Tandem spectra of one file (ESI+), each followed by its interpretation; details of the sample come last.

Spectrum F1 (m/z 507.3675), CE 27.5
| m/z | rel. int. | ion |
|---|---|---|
| 67.0549 | 100 | C5H7+ |
| 81.0704 | 67 | C6H9+ |
| 109.1014 | 58 | C8H13+ |
| 489.3572 | 50 | C30H49O5+ (loss of H2O) |
| 95.0860 | 43 | C7H11+ |
| 93.0703 | 38 | C7H9+ |
| 507.3649 | 33 | C30H51O6+ (precursor) |
| 55.0550 | 31 | C4H7+ |
| 229.1434 | 31 | C12H21O4+ |
| 79.0549 | 30 | C6H7+ |
| 107.0858 | 28 | C8H11+ |
| 261.2212 | 25 | C18H29O+ |
| 91.0547 | 24 | C7H7+ |
| 105.0702 | 22 | C8H9+ |
| 335.2577 | 21 | C21H35O3+ |
| 83.0861 | 19 | C6H11+ |
| 173.1172 | 19 | C9H17O3+ |
| 119.0857 | 19 | C9H11+ |
| 121.1012 | 17 | C9H13+ |
| 97.1015 | 17 | C7H13+ |
| 69.0706 | 15 | C5H9+ |
| 133.1011 | 15 | C10H13+ |
Composition C30H51O6+; not identified further. (p = 0.99).

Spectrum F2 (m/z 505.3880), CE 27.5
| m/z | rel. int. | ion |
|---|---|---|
| 505.3894 | 100 | C31H53O5+ (precursor) |
| 81.0340 | 56 | C5H5O+ |
| 81.0704 | 36 | C6H9+ |
| 83.0860 | 31 | C6H11+ |
| 67.0550 | 31 | C5H7+ |
| 57.0706 | 30 | C4H9+ |
| 69.0706 | 25 | C5H9+ |
| 95.0859 | 25 | C7H11+ |
| 55.0550 | 23 | C4H7+ |
| 71.0862 | 22 | C5H11+ |
| 193.1221 | 22 | C12H17O2+ |
| 79.0548 | 21 | C6H7+ |
| 91.0546 | 19 | C7H7+ |
| 97.1015 | 18 | C7H13+ |
| 93.0702 | 17 | C7H9+ |
| 95.0496 | 14 | C6H7O+ |
| 119.0855 | 11 | C9H11+ |
| 85.1018 | 11 | C6H13+ |
| 107.0859 | 10 | C8H11+ |
| 109.1014 | 10 | C8H13+ |
| 105.0699 | 9 | C8H9+ |
| 175.1111 | 8 | C12H15O+ |
Composition C31H53O5+; not identified further. (p = 0.97).

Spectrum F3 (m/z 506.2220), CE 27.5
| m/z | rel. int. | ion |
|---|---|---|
| 195.1376 | 100 | C12H19O2+ |
| 223.1324 | 90 | C13H19O3+ |
| 85.0289 | 76 | C4H5O2+ |
| 177.1271 | 65 | C12H17O+ |
| 137.0959 | 55 | C9H13O+ |
| 127.0392 | 55 | C6H7O3+ |
| 241.1438 | 43 | C13H21O4+ |
| 97.0288 | 35 | C5H5O2+ |
| 105.0184 | 30 | C3H5O4+ |
| 69.0343 | 30 | C4H5O+ |
| 87.0082 | 30 | C3H3O3+ |
| 135.1164 | 28 | C10H15+ |
| 93.0704 | 28 | C7H9+ |
| 344.2426 | 27 | C18H34NO5+ |
| 107.0856 | 24 | C8H11+ |
| 81.0340 | 24 | C5H5O+ |
| 109.0285 | 22 | C6H5O2+ |
| 70.0657 | 22 |  |
| 123.0805 | 19 | C8H11O+ |
| 326.2326 | 19 | C18H32NO4+ |
| 81.0705 | 18 | C6H9+ |
| 133.1011 | 15 | C10H13+ |
Composition C22H36NO12+; not identified further. (p = 1.00).

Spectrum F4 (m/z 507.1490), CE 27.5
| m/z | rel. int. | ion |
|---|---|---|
| 105.0701 | 100 | C8H9+ |
| 91.0546 | 75 | C7H7+ |
| 259.0962 | 50 | C15H15O4+ |
| 85.0289 | 32 | C4H5O2+ |
| 127.0390 | 20 | C6H7O3+ |
| 133.0647 | 19 | C9H9O+ |
| 301.1068 | 18 | C17H17O5+ |
| 325.1065 | 17 | C19H17O5+ |
| 109.0287 | 13 | C6H5O2+ |
| 283.0960 | 12 | C17H15O4+ |
| 69.0341 | 12 | C4H5O+ |
| 367.1175 | 11 | C21H19O6+ |
| 81.0340 | 11 | C5H5O+ |
| 87.0081 | 11 | C3H3O3+ |
| 151.0390 | 10 | C8H7O3+ |
| 97.0288 | 10 | C5H5O2+ |
| 349.1071 | 10 | C21H17O5+ |
| 159.0290 | 8 | C6H7O5+ |
| 145.0491 | 7 | C6H9O4+ |
| 157.0650 | 7 | C11H9O+ |
| 70.0801 | 6 |  |
| 105.0185 | 6 | C3H5O4+ |
Composition C24H27O12+; not identified further. (p = 1.00).

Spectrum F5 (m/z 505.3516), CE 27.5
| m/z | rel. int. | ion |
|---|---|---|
| 67.0549 | 100 | C5H7+ |
| 109.1013 | 71 | C8H13+ |
| 259.2051 | 56 | C18H27O+ |
| 229.1431 | 54 | C12H21O4+ |
| 105.0701 | 37 | C8H9+ |
| 91.0546 | 37 | C7H7+ |
| 119.0855 | 35 | C9H11+ |
| 93.0703 | 34 | C7H9+ |
| 81.0704 | 31 | C6H9+ |
| 333.2418 | 29 | C21H33O3+ |
| 147.1165 | 27 | C11H15+ |
| 133.1011 | 24 | C10H13+ |
| 79.0548 | 23 | C6H7+ |
| 173.1171 | 23 | C9H17O3+ |
| 241.1945 | 22 | C18H25+ |
| 161.1324 | 21 | C12H17+ |
| 95.0858 | 18 | C7H11+ |
| 107.0857 | 18 | C8H11+ |
| 55.0550 | 15 | C4H7+ |
| 131.0853 | 14 | C10H11+ |
| 159.1164 | 13 | C12H15+ |
| 121.1012 | 12 | C9H13+ |
Composition C30H49O6+; not identified further. (p = 0.99).

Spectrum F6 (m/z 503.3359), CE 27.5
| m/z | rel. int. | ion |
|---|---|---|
| 67.0549 | 100 | C5H7+ |
| 275.2002 | 54 | C18H27O2+ |
| 109.1013 | 49 | C8H13+ |
| 105.0701 | 45 | C8H9+ |
| 81.0704 | 45 | C6H9+ |
| 503.3370 | 39 | C30H47O6+ (precursor) |
| 91.0545 | 38 | C7H7+ |
| 133.1011 | 28 | C10H13+ |
| 119.0856 | 27 | C9H11+ |
| 79.0548 | 26 | C6H7+ |
| 93.0703 | 25 | C7H9+ |
| 95.0859 | 24 | C7H11+ |
| 69.0706 | 22 | C5H9+ |
| 55.0550 | 17 | C4H7+ |
| 131.0854 | 16 | C10H11+ |
| 107.0858 | 14 | C8H11+ |
| 145.1009 | 14 | C11H13+ |
| 97.0652 | 13 | C6H9O+ |
| 107.0495 | 12 | C7H7O+ |
| 179.1429 | 11 | C12H19O+ |
| 83.0859 | 11 | C6H11+ |
| 147.1166 | 10 | C11H15+ |
Composition C30H47O6+; not identified further. (p = 1.00).

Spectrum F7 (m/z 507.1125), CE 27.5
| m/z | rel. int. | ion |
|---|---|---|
| 303.0493 | 100 | C15H11O7+ |
| 81.0340 | 14 | C5H5O+ |
| 69.0342 | 10 | C4H5O+ |
| 109.0286 | 9 | C6H5O2+ |
| 127.0389 | 8 | C6H7O3+ |
| 187.0598 | 7 | C8H11O5+ |
| 97.0288 | 6 | C5H5O2+ |
| 85.0289 | 5 | C4H5O2+ |
| 229.0493 | 5 | C13H9O4+ |
| 153.0179 | 5 | C7H5O4+ |
| 137.0233 | 4 | C7H5O3+ |
| 53.0394 | 3 | C4H5+ |
Level 2: Quercetin-3-O-glucosyl-6''-acetate | C23H22O13 | [M+H]+ | CC(=O)OCC1OC(Oc2c(-c3ccc(O)c(O)c3)oc3cc(O)cc(O)c3c2=O)C(O)C(O)C1O Stereochemistry is not determined. Class: Flavonoids.

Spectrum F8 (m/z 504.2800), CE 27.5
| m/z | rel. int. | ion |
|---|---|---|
| 81.0703 | 100 | C6H9+ |
| 85.0287 | 91 | C4H5O2+ |
| 93.0702 | 87 | C7H9+ |
| 109.1014 | 85 | C8H13+ |
| 203.1782 | 83 |  |
| 95.0858 | 73 | C7H11+ |
| 107.0857 | 69 | C8H11+ |
| 105.0700 | 68 | C8H9+ |
| 119.0856 | 67 | C9H11+ |
| 69.0342 | 66 | C4H5O+ |
| 67.0549 | 60 | C5H7+ |
| 147.1167 | 50 | C11H15+ |
| 121.1013 | 44 | C9H13+ |
| 157.1011 | 42 | C12H13+ |
| 253.1954 | 42 | C19H25+ |
| 127.0390 | 38 | C6H7O3+ |
| 135.1167 | 38 | C10H15+ |
| 79.0549 | 38 | C6H7+ |
| 83.0497 | 37 | C5H7O+ |
| 56.9655 | 34 |  |
| 123.1173 | 33 | C9H15+ |
| 111.0442 | 32 | C6H7O2+ |
Likely formula C24H38O10 ([M+NH4]+, ion C24H42NO10+). (p = 0.94).

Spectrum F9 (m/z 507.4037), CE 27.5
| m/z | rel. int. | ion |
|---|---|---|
| 507.4029 | 100 | C31H55O5+ (precursor) |
| 81.0704 | 86 | C6H9+ |
| 67.0549 | 84 | C5H7+ |
| 95.0859 | 50 | C7H11+ |
| 57.0707 | 41 | C4H9+ |
| 93.0702 | 37 | C7H9+ |
| 79.0548 | 35 | C6H7+ |
| 109.1014 | 32 | C8H13+ |
| 71.0862 | 28 | C5H11+ |
| 107.0857 | 28 | C8H11+ |
| 69.0706 | 25 | C5H9+ |
| 83.0860 | 25 | C6H11+ |
| 55.0550 | 22 | C4H7+ |
| 91.0545 | 20 | C7H7+ |
| 149.1323 | 20 | C11H17+ |
| 85.1016 | 16 | C6H13+ |
| 133.1012 | 15 | C10H13+ |
| 121.1013 | 14 | C9H13+ |
| 489.3563 | 13 |  |
| 135.1165 | 12 | C10H15+ |
| 97.1016 | 11 | C7H13+ |
| 105.0702 | 11 | C8H9+ |
Ion formula probably C31H55O5+.

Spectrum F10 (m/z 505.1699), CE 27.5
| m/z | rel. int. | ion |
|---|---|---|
| 85.0289 | 100 | C4H5O2+ |
| 257.1169 | 84 | C16H17O3+ |
| 127.0390 | 73 | C6H7O3+ |
| 69.0342 | 46 | C4H5O+ |
| 81.0341 | 43 | C5H5O+ |
| 109.0286 | 43 | C6H5O2+ |
| 87.0082 | 35 | C3H3O3+ |
| 97.0288 | 31 | C5H5O2+ |
| 159.0286 | 26 | C6H7O5+ |
| 105.0185 | 23 | C3H5O4+ |
| 133.0647 | 22 | C9H9O+ |
| 145.0494 | 20 | C6H9O4+ |
| 99.0444 | 18 | C5H7O2+ |
| 105.0702 | 13 | C8H9+ |
| 55.0187 | 12 | C3H3O+ |
| 91.0546 | 12 | C7H7+ |
| 231.0499 | 11 | C9H11O7+ |
| 119.0493 | 10 | C8H7O+ |
| 281.1169 | 9 | C18H17O3+ |
| 299.1270 | 9 | C18H19O4+ |
| 57.0343 | 9 | C3H5O+ |
| 53.0394 | 8 | C4H5+ |
Likely formula C25H28O11 ([M+H]+, ion C25H29O11+). (p = 1.00).

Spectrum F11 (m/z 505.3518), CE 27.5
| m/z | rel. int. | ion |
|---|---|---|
| 177.0543 | 100 | C10H9O3+ |
| 67.0549 | 63 | C5H7+ |
| 109.1014 | 51 | C8H13+ |
| 259.2054 | 41 | C18H27O+ |
| 229.1432 | 37 | C12H21O4+ |
| 145.0281 | 33 | C9H5O2+ |
| 91.0547 | 29 | C7H7+ |
| 119.0856 | 28 | C9H11+ |
| 81.0704 | 28 | C6H9+ |
| 105.0701 | 27 | C8H9+ |
| 147.1167 | 20 | C11H15+ |
| 93.0702 | 20 | C7H9+ |
| 95.0859 | 20 | C7H11+ |
| 79.0548 | 19 | C6H7+ |
| 173.1170 | 19 | C9H17O3+ |
| 117.0335 | 16 | C8H5O+ |
| 333.2417 | 16 | C21H33O3+ |
| 161.1321 | 16 | C12H17+ |
| 241.1950 | 16 | C18H25+ |
| 107.0857 | 15 | C8H11+ |
| 133.1011 | 15 | C10H13+ |
| 55.0550 | 15 | C4H7+ |
Composition C30H49O6+; not identified further. (p = 0.99).

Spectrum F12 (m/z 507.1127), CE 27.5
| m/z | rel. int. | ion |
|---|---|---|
| 303.0494 | 100 | C15H11O7+ |
| 81.0341 | 13 | C5H5O+ |
| 69.0342 | 10 | C4H5O+ |
| 109.0286 | 8 | C6H5O2+ |
| 127.0390 | 7 | C6H7O3+ |
| 187.0598 | 7 | C8H11O5+ |
| 85.0289 | 6 | C4H5O2+ |
| 97.0287 | 5 | C5H5O2+ |
| 229.0493 | 5 | C13H9O4+ |
| 153.0180 | 4 | C7H5O4+ |
| 137.0231 | 3 | C7H5O3+ |
[M+H]+ of Quercetin-3-O-glucosyl-6''-acetate (C23H22O13); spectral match. CC(=O)OCC1OC(Oc2c(-c3ccc(O)c(O)c3)oc3cc(O)cc(O)c3c2=O)C(O)C(O)C1O Regioisomers cannot be ruled out by MS2.

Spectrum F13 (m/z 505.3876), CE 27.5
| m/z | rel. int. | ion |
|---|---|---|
| 81.0340 | 100 | C5H5O+ |
| 505.3901 | 73 | C31H53O5+ (precursor) |
| 193.1221 | 52 | C12H17O2+ |
| 57.0707 | 47 | C4H9+ |
| 67.0549 | 45 | C5H7+ |
| 81.0704 | 41 | C6H9+ |
| 95.0859 | 38 | C7H11+ |
| 83.0861 | 35 | C6H11+ |
| 71.0862 | 32 | C5H11+ |
| 91.0546 | 27 | C7H7+ |
| 95.0495 | 26 | C6H7O+ |
| 109.1014 | 21 | C8H13+ |
| 79.0548 | 20 | C6H7+ |
| 55.0550 | 20 | C4H7+ |
| 85.1017 | 19 | C6H13+ |
| 105.0700 | 17 | C8H9+ |
| 93.0704 | 15 | C7H9+ |
| 119.0857 | 14 | C9H11+ |
| 69.0706 | 13 | C5H9+ |
| 131.0855 | 12 | C10H11+ |
| 129.0699 | 11 | C10H9+ |
| 97.1016 | 10 | C7H13+ |
Composition C31H53O5+; not identified further. (p = 0.97).

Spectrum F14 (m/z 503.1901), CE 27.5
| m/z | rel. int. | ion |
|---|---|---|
| 137.0595 | 100 | C8H9O2+ |
| 175.0751 | 29 | C11H11O2+ |
| 311.1272 | 23 | C19H19O4+ |
| 161.0594 | 17 | C10H9O2+ |
| 323.1270 | 15 | C20H19O4+ |
| 219.0801 | 13 | C16H11O+ |
| 251.1063 | 12 | C17H15O2+ |
| 279.1010 | 10 | C18H15O3+ |
| 199.0753 | 10 | C13H11O2+ |
| 291.1003 | 10 | C19H15O3+ |
| 187.0754 | 9 | C12H11O2+ |
| 122.0363 | 7 |  |
| 231.0796 | 7 | C17H11O+ |
| 203.0850 | 7 | C16H11+ |
| 105.0701 | 6 | C8H9+ |
| 191.0853 | 6 | C15H11+ |
| 85.0288 | 5 | C4H5O2+ |
| 247.0753 | 4 | C17H11O2+ |
| 248.0832 | 4 |  |
| 133.0645 | 4 | C9H9O+ |
| 115.0546 | 4 |  |
| 147.0802 | 4 |  |
Composition C26H31O10+; not identified further. (p = 1.00).

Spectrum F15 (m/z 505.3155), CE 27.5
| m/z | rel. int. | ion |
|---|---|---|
| 79.0548 | 100 | C6H7+ |
| 93.0703 | 97 | C7H9+ |
| 91.0547 | 86 | C7H7+ |
| 67.0550 | 74 | C5H7+ |
| 281.1744 | 67 | C16H25O4+ |
| 487.3049 | 65 | C29H43O6+ (loss of H2O) |
| 81.0705 | 62 | C6H9+ |
| 105.0701 | 58 | C8H9+ |
| 147.1166 | 56 | C11H15+ |
| 207.1379 | 46 | C13H19O2+ |
| 171.1168 | 41 | C13H15+ |
| 119.0857 | 37 | C9H11+ |
| 95.0859 | 35 | C7H11+ |
| 95.0495 | 32 | C6H7O+ |
| 129.0701 | 28 | C10H9+ |
| 161.1322 | 24 | C12H17+ |
| 55.0550 | 23 | C4H7+ |
| 107.0857 | 23 | C8H11+ |
| 189.1274 | 19 | C13H17O+ |
| 145.1010 | 17 | C11H13+ |
| 69.0706 | 16 | C5H9+ |
| 133.1013 | 16 | C10H13+ |
Composition C29H45O7+; not identified further. (p = 0.97).

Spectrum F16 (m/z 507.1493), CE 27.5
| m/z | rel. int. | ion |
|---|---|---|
| 259.0962 | 100 | C15H15O4+ |
| 105.0701 | 87 | C8H9+ |
| 91.0546 | 83 | C7H7+ |
| 127.0390 | 38 | C6H7O3+ |
| 111.0079 | 16 | C5H3O3+ |
| 133.0647 | 15 | C9H9O+ |
| 85.0289 | 10 | C4H5O2+ |
| 241.0859 | 6 | C15H13O3+ |
| 115.0544 | 6 | C9H7+ |
| 68.9978 | 5 | C3HO2+ |
| 69.0342 | 5 | C4H5O+ |
| 81.0340 | 5 | C5H5O+ |
| 109.0287 | 5 | C6H5O2+ |
| 131.0855 | 4 | C10H11+ |
| 155.0335 | 4 |  |
| 87.0082 | 3 |  |
Composition C24H27O12+; not identified further. (p = 1.00).

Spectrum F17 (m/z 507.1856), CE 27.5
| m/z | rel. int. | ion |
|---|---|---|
| 85.0289 | 100 | C4H5O2+ |
| 165.0908 | 82 | C10H13O2+ |
| 283.1323 | 78 | C18H19O3+ |
| 121.0649 | 73 | C8H9O+ |
| 259.1324 | 61 | C16H19O3+ |
| 151.0751 | 59 | C9H11O2+ |
| 301.1423 | 57 | C18H21O4+ |
| 127.0389 | 52 | C6H7O3+ |
| 87.0081 | 51 | C3H3O3+ |
| 105.0701 | 50 | C8H9+ |
| 325.1423 | 43 | C20H21O4+ |
| 367.1526 | 42 | C22H23O5+ |
| 81.0339 | 40 | C5H5O+ |
| 109.0285 | 39 | C6H5O2+ |
| 145.0644 | 38 | C10H9O+ |
| 97.0286 | 38 | C5H5O2+ |
| 69.0341 | 36 | C4H5O+ |
| 91.0547 | 34 | C7H7+ |
| 93.0704 | 32 | C7H9+ |
| 173.0592 | 28 | C11H9O2+ |
| 117.0701 | 27 | C9H9+ |
| 81.0705 | 26 | C6H9+ |
Likely formula C25H30O11 ([M+H]+, ion C25H31O11+). Likely class: Stilbenes. (p = 0.98).

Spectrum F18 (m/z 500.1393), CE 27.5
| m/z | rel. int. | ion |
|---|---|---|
| 137.0233 | 100 | C7H5O3+ |
| 139.0388 | 55 | C7H7O3+ |
| 155.0337 | 54 | C7H7O4+ |
| 167.0338 | 51 | C8H7O4+ |
| 111.0443 | 21 | C6H7O2+ |
| 93.0339 | 4 | C6H5O+ |
| 65.0393 | 4 | C5H5+ |
| 127.0388 | 4 | C6H7O3+ |
| 81.0341 | 4 |  |
| 85.0289 | 3 |  |
Likely formula C21H22O13 ([M+NH4]+, ion C21H26NO13+). (p = 0.97).
Chance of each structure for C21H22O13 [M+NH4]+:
- O=C(O)Cc1c(O)cc(OC2OC(CO)C(O)C(O)C2O)cc1OC(=O)c1ccc(O)c(O)c1 15%
- O=C(O)Cc1c(O)cc(O)cc1OC1OC(COC(=O)c2ccc(O)c(O)c2)C(O)C(O)C1O (in silico) 4%
- other 81%

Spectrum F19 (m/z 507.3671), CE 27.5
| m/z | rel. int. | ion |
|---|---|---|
| 67.0549 | 100 | C5H7+ |
| 81.0704 | 85 | C6H9+ |
| 109.1013 | 59 | C8H13+ |
| 95.0859 | 53 | C7H11+ |
| 489.3563 | 52 | C30H49O5+ (loss of H2O) |
| 93.0703 | 42 | C7H9+ |
| 229.1430 | 34 | C12H21O4+ |
| 79.0548 | 34 | C6H7+ |
| 507.3617 | 32 | C30H51O6+ (precursor) |
| 107.0858 | 31 | C8H11+ |
| 261.2209 | 30 | C18H29O+ |
| 55.0550 | 28 | C4H7+ |
| 91.0546 | 25 | C7H7+ |
| 335.2576 | 24 | C21H35O3+ |
| 119.0855 | 24 | C9H11+ |
| 69.0706 | 22 | C5H9+ |
| 105.0700 | 19 | C8H9+ |
| 97.1016 | 19 | C7H13+ |
| 83.0860 | 18 | C6H11+ |
| 173.1170 | 17 | C9H17O3+ |
| 135.1167 | 17 | C10H15+ |
| 121.1012 | 17 | C9H13+ |
Composition C30H51O6+; not identified further. (p = 0.99).

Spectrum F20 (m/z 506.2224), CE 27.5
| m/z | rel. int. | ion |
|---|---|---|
| 123.0805 | 100 | C8H11O+ |
| 179.1064 | 35 | C11H15O2+ |
| 303.0494 | 30 |  |
| 85.0289 | 23 | C4H5O2+ |
| 223.1325 | 18 | C13H19O3+ |
| 127.0390 | 15 | C6H7O3+ |
| 241.1430 | 14 | C13H21O4+ |
| 69.0342 | 13 | C4H5O+ |
| 81.0340 | 12 | C5H5O+ |
| 161.0960 | 12 | C11H13O+ |
| 97.0288 | 10 | C5H5O2+ |
| 109.0286 | 10 | C6H5O2+ |
| 197.1169 | 9 | C11H17O3+ |
| 87.0082 | 8 | C3H3O3+ |
| 105.0186 | 6 | C3H5O4+ |
| 145.0495 | 6 | C6H9O4+ |
| 163.1115 | 5 | C11H15O+ |
| 99.0443 | 5 | C5H7O2+ |
| 205.1225 | 5 | C13H17O2+ |
| 83.0498 | 4 | C5H7O+ |
| 95.0858 | 4 | C7H11+ |
| 53.0394 | 4 |  |
Ion formula probably C22H36NO12+. (p = 0.82).

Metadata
Organism listed for the study: Dioscorea bulbifera
Acquired on: Q Exactive
Data set: Reference metabolome of Dioscorea bulbifera, several tissues, redundant spectra removed
